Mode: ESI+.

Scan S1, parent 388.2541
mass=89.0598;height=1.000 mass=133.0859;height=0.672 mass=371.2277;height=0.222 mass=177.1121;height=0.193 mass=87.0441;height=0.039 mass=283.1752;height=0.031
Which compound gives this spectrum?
Octaethylene glycol, OCCOCCOCCOCCOCCOCCOCCOCCO; C16H34O9, [M+NH4]+. No standard was run. (p = 0.91). It comes off at 3.6 min.
Chance of each structure for C16H34O9 [M+NH4]+: Octaethylene glycol, OCCOCCOCCOCCOCCOCCOCCOCCO, p=91% | not listed, p=9%

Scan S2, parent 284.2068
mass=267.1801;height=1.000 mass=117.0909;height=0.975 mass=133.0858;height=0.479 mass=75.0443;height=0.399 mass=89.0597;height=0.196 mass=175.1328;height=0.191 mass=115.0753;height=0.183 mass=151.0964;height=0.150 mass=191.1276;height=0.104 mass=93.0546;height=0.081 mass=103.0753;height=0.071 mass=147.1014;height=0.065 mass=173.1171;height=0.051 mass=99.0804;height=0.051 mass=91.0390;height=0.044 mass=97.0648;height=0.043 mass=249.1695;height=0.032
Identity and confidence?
C12H30NO6+; most likely C12H26O6 as [M+NH4]+. No structure assigned. (p = 0.99). It comes off at 3.7 min.
Chance of each structure for C12H26O6 [M+NH4]+: CC(CO)OCC(C)OCC(C)OCC(O)CO, p=9% | OCCCOCCCOCCCOCC(O)CO (in silico), p=9% | 3-[2-[2-(2-hydroxypropoxy)propoxy]propoxy]propane-1,2-diol, CC(O)COC(C)COC(C)COCC(O)CO, p=8% | 3-[2,3-bis(3-hydroxypropoxy)propoxy]propan-1-ol, OCCCOCC(COCCCO)OCCCO, p=3% | not listed, p=71%

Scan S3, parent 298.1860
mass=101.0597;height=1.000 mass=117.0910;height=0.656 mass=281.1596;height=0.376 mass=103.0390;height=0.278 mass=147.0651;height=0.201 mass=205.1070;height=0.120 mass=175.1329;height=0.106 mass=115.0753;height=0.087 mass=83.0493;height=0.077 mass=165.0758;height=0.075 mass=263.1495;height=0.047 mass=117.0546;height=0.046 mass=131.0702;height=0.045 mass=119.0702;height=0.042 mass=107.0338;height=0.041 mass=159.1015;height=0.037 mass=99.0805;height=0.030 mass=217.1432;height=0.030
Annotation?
C12H28NO7+; most likely C12H24O7 as [M+NH4]+. No structure assigned. (p = 0.92). It comes off at 3.8 min.

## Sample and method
Source given for the study: environmental samples
Instrument: Q Exactive
Study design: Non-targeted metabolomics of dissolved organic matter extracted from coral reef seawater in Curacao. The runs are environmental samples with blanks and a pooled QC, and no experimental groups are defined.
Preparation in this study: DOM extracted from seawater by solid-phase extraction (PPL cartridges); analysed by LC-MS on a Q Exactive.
Sample metadata: extract: solid-phase extraction (PPL); setting: coral reef; material: coral reef seawater dissolved organic matter; method: Q Exactive LC-MS
Title: DOM - Curacao Coral Reef
